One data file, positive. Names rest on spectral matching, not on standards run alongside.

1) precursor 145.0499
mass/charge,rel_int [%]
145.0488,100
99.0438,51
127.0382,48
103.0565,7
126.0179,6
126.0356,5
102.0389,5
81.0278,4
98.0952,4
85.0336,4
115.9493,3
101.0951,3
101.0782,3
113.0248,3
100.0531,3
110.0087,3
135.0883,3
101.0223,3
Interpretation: Fragments: 127.0382 C6H7O3+, 99.0438 C5H7O2+. Composition C6H9O4+; not identified further. Estimated probability 0.99. RT = 0.6 min

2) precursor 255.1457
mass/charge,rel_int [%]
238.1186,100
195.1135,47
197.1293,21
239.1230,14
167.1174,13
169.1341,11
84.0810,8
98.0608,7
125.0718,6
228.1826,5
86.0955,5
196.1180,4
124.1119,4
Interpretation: Main product ions: 238.1186 C11H16N3O3+, 197.1293 C10H17N2O2+, 195.1135 C10H15N2O2+, 167.1174 C9H15N2O+. Best ion formula, uncertain: C11H19N4O3+. Estimated probability 0.58. RT = 0.6 min

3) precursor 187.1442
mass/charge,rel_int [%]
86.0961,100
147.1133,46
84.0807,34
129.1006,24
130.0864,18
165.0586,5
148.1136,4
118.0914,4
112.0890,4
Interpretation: Peaks explained: 147.1133 C6H15N2O2+, 130.0864 C6H12NO2+, 86.0961 C5H12N+, 84.0807 C5H10N+. Composition C9H19N2O2+; not identified further. Estimated probability 0.97. RT = 0.6 min

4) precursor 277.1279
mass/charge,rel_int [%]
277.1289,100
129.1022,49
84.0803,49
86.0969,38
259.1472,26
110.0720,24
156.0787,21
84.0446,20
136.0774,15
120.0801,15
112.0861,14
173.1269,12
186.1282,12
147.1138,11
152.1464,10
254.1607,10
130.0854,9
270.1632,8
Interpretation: Composition C11H18N4NaO3+; not identified further. Another ion of the same compound would help confirm this. Estimated probability 0.92. RT = 0.7 min

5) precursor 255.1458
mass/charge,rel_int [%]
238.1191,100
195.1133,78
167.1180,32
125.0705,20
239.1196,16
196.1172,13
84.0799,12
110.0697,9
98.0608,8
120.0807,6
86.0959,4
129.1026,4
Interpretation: Main product ions: 238.1191 C11H16N3O3+, 195.1133 C10H15N2O2+, 167.1180 C9H15N2O+, 125.0705 C6H9N2O+. Best ion formula, uncertain: C11H19N4O3+. Estimated probability 0.58. RT = 0.8 min

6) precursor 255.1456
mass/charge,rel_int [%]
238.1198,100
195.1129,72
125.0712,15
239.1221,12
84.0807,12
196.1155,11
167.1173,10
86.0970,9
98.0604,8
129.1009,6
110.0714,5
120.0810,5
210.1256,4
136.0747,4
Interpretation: Peaks explained: 238.1198 C11H16N3O3+, 195.1129 C10H15N2O2+. Best ion formula, uncertain: C11H19N4O3+. Estimated probability 0.58. RT = 0.8 min

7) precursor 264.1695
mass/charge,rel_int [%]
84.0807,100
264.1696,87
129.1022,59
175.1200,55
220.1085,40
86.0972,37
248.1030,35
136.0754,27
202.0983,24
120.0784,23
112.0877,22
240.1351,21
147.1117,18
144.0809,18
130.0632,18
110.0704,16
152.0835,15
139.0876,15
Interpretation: Composition C12H23N3NaO2+; not identified further. Another ion of the same compound would help confirm this. Estimated probability 0.91. RT = 1.0 min

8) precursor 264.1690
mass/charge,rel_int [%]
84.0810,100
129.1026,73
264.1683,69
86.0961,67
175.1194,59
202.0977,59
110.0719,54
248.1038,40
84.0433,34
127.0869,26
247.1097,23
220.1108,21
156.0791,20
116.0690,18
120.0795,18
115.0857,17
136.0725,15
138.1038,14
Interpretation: Composition C12H23N3NaO2+; not identified further. Another ion of the same compound would help confirm this. Estimated probability 0.93. RT = 1.0 min

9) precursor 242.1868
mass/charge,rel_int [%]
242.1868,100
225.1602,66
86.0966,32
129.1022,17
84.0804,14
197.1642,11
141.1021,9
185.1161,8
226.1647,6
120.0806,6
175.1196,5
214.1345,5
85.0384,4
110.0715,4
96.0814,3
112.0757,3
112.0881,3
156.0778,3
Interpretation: Peaks explained: 225.1602 C12H21N2O2+, 129.1022 C6H13N2O+, 86.0966 C5H12N+. Likely formula C12H23N3O2 ([M+H]+, ion C12H24N3O2+). Estimated probability 0.85. RT = 1.0 min.
Candidates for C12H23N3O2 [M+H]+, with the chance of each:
- 3-(4-aminobutyl)-6-(2-methylpropyl)piperazine-2,5-dione, CC(C)CC1NC(=O)C(CCCCN)NC1=O (0.11)
- 3-(4-aminobutyl)-6-[(2S)-butan-2-yl]piperazine-2,5-dione, CCC(C)C1NC(=O)C(CCCCN)NC1=O (in silico) (0.03)
- other (0.86)

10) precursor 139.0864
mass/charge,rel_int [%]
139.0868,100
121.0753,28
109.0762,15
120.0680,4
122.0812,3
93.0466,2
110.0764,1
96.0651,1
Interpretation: Fragments: 121.0753 C7H9N2+, 109.0762 C6H9N2+. Likely formula C7H10N2O ([M+H]+, ion C7H11N2O+). Estimated probability 0.91. RT = 1.0 min.
Candidates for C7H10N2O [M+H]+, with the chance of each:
- 2-(3-methylpyrazin-2-yl)ethanol, Cc1nccnc1CCO (0.30)
- 2-(6-methylpyrazin-2-yl)ethanol, Cc1cncc(CCO)n1 (0.21)
- 2-(5-methylpyrazin-2-yl)ethanol, Cc1cnc(CCO)cn1 (0.05)
- 3-(2-methyl-1H-imidazol-5-yl)prop-2-en-1-ol, Cc1ncc(C=CCO)[nH]1 (0.03)
- other (0.41)

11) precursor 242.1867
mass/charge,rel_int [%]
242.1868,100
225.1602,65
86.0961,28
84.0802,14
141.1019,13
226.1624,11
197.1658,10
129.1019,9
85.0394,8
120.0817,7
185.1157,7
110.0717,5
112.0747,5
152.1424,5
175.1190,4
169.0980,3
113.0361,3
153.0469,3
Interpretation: Fragment formulas: 225.1602 C12H21N2O2+, 86.0961 C5H12N+, 84.0802 C5H10N+. Likely formula C12H23N3O2 ([M+H]+, ion C12H24N3O2+). Estimated probability 0.72. RT = 1.0 min.
Candidates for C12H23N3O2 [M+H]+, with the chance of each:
- 3-(4-aminobutyl)-6-(2-methylpropyl)piperazine-2,5-dione, CC(C)CC1NC(=O)C(CCCCN)NC1=O (0.40)
- 3-(4-aminobutyl)-6-[(2S)-butan-2-yl]piperazine-2,5-dione, CCC(C)C1NC(=O)C(CCCCN)NC1=O (in silico) (0.10)
- other (0.50)

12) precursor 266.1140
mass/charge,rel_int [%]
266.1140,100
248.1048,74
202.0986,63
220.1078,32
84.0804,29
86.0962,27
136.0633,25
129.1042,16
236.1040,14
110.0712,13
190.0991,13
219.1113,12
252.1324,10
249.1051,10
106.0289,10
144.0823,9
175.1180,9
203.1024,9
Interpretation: Assigned ions: 248.1048 C12H14N3O3+, 236.1040 C11H14N3O3+, 220.1078 C11H14N3O2+, 202.0986 C11H12N3O+, 86.0962 C5H12N+, 84.0804 C5H10N+. Best ion formula, uncertain: C12H16N3O4+. Estimated probability 0.60. RT = 1.0 min.
Candidates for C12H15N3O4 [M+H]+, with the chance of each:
- O=C(O)C(Cc1cnc[nH]1)NCc1ccc(CO)o1 (0.19)
- other (0.81)

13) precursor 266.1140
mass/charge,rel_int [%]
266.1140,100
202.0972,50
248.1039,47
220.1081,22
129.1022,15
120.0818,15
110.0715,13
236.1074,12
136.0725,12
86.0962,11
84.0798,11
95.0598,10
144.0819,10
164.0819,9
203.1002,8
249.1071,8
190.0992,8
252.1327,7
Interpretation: Assigned ions: 248.1039 C12H14N3O3+, 202.0972 C11H12N3O+. Likely formula C12H15N3O4 ([M+H]+, ion C12H16N3O4+). Estimated probability 0.84. RT = 1.0 min

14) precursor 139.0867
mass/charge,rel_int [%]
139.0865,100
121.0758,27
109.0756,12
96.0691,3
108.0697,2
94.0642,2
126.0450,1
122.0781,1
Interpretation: Fragments: 121.0758 C7H9N2+, 109.0756 C6H9N2+. Likely formula C7H10N2O ([M+H]+, ion C7H11N2O+). Estimated probability 0.93. RT = 1.0 min.
Candidates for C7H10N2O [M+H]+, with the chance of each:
- 2-(3-methylpyrazin-2-yl)ethanol, Cc1nccnc1CCO (0.30)
- 2-(6-methylpyrazin-2-yl)ethanol, Cc1cncc(CCO)n1 (0.21)
- 2-(5-methylpyrazin-2-yl)ethanol, Cc1cnc(CCO)cn1 (0.05)
- 3-(2-methyl-1H-imidazol-5-yl)prop-2-en-1-ol, Cc1ncc(C=CCO)[nH]1 (0.03)
- other (0.41)

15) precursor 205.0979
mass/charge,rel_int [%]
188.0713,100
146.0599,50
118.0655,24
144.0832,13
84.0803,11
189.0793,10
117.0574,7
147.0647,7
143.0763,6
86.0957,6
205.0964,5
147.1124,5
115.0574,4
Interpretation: C11H12N2O2, [M+H]+: Tryptophan or an isomer (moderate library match). NC(Cc1c[nH]c2ccccc12)C(=O)O Alternative with the same formula: O=C(O)CNCc1c[nH]c2ccccc12. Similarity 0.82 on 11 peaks. RT = 1.1 min

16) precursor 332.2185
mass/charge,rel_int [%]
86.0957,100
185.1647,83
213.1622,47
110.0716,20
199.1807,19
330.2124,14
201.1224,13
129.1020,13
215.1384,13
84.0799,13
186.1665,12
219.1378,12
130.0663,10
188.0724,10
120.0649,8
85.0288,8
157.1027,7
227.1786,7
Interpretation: Assigned ions: 215.1384 C10H19N2O3+, 199.1807 C11H23N2O+, 185.1647 C10H21N2O+, 129.1020 C6H13N2O+, 110.0716 C5H8N3+, 86.0957 C5H12N+. Likely formula C15H29N3O5 ([M+H]+, ion C15H30N3O5+). Estimated probability 0.95. RT = 1.1 min

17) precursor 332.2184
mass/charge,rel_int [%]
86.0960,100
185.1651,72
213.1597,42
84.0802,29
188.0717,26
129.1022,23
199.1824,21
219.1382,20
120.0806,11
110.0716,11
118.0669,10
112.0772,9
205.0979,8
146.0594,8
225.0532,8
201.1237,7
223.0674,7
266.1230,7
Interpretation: Likely formula C15H29N3O5 ([M+H]+, ion C15H30N3O5+). Estimated probability 0.95. RT = 1.1 min

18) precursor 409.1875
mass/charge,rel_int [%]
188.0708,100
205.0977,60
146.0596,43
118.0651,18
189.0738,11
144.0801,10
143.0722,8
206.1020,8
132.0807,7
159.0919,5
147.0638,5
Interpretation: Assigned ions: 205.0977 C11H13N2O2+, 188.0708 C11H10NO2+, 146.0596 C9H8NO+. Composition C22H25N4O4+; not identified further. Estimated probability 0.99. RT = 1.1 min

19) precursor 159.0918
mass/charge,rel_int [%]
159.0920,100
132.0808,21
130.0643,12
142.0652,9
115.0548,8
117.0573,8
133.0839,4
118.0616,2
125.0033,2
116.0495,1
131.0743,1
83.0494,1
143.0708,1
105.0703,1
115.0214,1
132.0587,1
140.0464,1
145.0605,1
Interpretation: Main product ions: 142.0652 C10H8N+, 132.0808 C9H10N+, 116.0495 C8H6N+, 115.0548 C9H7+, 105.0703 C8H9+. Likely formula C10H10N2 ([M+H]+, ion C10H11N2+). Estimated probability 0.92. RT = 1.1 min.
Candidates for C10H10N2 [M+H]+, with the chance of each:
- 1,2,3,4-tetrahydropyrrolo[2,3-b]indole, c1ccc2c3c([nH]c2c1)NCC3 (0.22)
- 3-(aziridin-2-yl)-1H-indole, c1ccc2c(C3CN3)c[nH]c2c1 (0.10)
- 2-(1H-indol-3-yl)ethanimine, N=CCc1c[nH]c2ccccc12 (0.06)
- other (0.62)

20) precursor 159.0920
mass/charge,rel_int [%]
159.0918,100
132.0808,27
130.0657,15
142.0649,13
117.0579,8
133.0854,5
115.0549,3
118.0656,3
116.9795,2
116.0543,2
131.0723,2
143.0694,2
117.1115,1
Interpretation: Main product ions: 142.0649 C10H8N+, 132.0808 C9H10N+, 130.0657 C9H8N+. Likely formula C10H10N2 ([M+H]+, ion C10H11N2+). Estimated probability 0.94. RT = 1.1 min.
Candidates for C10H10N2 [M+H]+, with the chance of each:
- 1,2,3,4-tetrahydropyrrolo[2,3-b]indole, c1ccc2c3c([nH]c2c1)NCC3 (0.29)
- 4-(1H-pyridin-4-ylidene)-1H-pyridine, C1=CC(=C2C=CNC=C2)C=CN1 (0.07)
- 3-(aziridin-2-yl)-1H-indole, c1ccc2c(C3CN3)c[nH]c2c1 (0.05)
- 1,2,3,4-tetrahydropyrrolo[3,4-b]indole, c1ccc2c3c([nH]c2c1)CNC3 (0.05)
- 2-(1H-indol-3-yl)ethanimine, N=CCc1c[nH]c2ccccc12 (0.04)
- other (0.50)

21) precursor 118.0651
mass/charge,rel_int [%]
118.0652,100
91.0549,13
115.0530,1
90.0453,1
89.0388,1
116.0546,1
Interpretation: Composition C8H8N+; not identified further. Estimated probability 1.00. RT = 1.2 min

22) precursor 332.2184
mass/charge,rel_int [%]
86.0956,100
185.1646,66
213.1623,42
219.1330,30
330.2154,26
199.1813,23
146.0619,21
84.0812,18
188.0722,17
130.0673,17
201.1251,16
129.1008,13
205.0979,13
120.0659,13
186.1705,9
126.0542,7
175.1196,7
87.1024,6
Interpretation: Main product ions: 185.1646 C10H21N2O+, 86.0956 C5H12N+. Likely formula C15H29N3O5 ([M+H]+, ion C15H30N3O5+). Estimated probability 0.94. RT = 1.2 min.
Candidates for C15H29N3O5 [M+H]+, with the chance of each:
- Ile-Val-Thr, CCC(C)C(N)C(=O)NC(C(=O)NC(C(=O)O)C(C)O)C(C)C (0.26)
- Leu-Val-Thr, CC(C)CC(N)C(=O)NC(C(=O)NC(C(=O)O)C(C)O)C(C)C (0.21)
- other (0.53)

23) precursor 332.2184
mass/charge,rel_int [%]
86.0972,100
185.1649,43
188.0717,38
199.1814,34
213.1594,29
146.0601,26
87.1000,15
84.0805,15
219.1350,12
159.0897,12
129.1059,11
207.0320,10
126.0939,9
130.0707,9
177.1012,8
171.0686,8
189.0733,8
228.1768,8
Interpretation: Likely formula C15H29N3O5 ([M+H]+, ion C15H30N3O5+). Estimated probability 0.95. RT = 1.2 min

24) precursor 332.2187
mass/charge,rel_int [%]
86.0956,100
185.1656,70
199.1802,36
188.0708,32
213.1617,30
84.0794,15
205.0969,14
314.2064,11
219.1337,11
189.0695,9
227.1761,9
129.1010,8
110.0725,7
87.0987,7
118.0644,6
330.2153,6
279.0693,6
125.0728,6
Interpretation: Assigned ions: 185.1656 C10H21N2O+, 86.0956 C5H12N+. Likely formula C15H29N3O5 ([M+H]+, ion C15H30N3O5+). Estimated probability 0.97. RT = 1.2 min

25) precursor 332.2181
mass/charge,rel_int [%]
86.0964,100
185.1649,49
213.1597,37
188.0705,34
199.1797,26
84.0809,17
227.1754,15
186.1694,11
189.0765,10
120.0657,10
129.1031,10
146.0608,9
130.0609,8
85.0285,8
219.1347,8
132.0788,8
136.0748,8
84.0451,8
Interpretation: Assigned ions: 185.1649 C10H21N2O+, 86.0964 C5H12N+. Likely formula C15H29N3O5 ([M+H]+, ion C15H30N3O5+). Estimated probability 0.97. RT = 1.2 min

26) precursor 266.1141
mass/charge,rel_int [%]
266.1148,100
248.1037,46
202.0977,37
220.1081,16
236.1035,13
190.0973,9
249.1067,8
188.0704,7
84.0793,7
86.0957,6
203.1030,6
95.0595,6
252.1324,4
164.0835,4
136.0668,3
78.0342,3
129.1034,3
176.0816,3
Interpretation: Main product ions: 248.1037 C12H14N3O3+, 202.0977 C11H12N3O+. Likely formula C12H15N3O4 ([M+H]+, ion C12H16N3O4+). Estimated probability 0.87. RT = 1.4 min

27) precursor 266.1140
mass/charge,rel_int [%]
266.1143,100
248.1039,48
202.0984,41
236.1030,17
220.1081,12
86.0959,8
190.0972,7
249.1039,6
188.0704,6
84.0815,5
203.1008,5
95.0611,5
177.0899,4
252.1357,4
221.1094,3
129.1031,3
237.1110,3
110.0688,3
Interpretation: Assigned ions: 248.1039 C12H14N3O3+, 236.1030 C11H14N3O3+, 220.1081 C11H14N3O2+, 202.0984 C11H12N3O+, 190.0972 C10H12N3O+, 86.0959 C5H12N+. Likely formula C12H15N3O4 ([M+H]+, ion C12H16N3O4+). Estimated probability 0.88. RT = 1.4 min

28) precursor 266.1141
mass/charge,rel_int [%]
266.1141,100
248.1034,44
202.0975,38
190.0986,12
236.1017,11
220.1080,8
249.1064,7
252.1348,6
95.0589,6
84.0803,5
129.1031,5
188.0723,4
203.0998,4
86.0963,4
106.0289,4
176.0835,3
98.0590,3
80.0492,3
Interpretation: Likely formula C12H15N3O4 ([M+H]+, ion C12H16N3O4+). Estimated probability 0.87. RT = 1.4 min

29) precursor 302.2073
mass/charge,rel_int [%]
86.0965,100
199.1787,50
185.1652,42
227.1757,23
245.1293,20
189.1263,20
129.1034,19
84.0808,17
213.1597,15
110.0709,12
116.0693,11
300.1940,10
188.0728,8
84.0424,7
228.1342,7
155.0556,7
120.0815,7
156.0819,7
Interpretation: Fragments: 185.1652 C10H21N2O+, 86.0965 C5H12N+. Likely formula C14H27N3O4 ([M+H]+, ion C14H28N3O4+). Estimated probability 0.92. RT = 1.5 min

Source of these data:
Sample origin: Eggerthella lenta
Acquired on: maXis
Preparation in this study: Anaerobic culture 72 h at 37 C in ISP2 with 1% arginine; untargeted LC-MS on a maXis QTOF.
This injection: time: 72 h; medium: ISP2 with 1% arginine; strain: 1160AFAAUCSF; setting: anaerobic, 37 C; method: maXis
Project: UCSF E lenta cultures of 30 isolates
Accession: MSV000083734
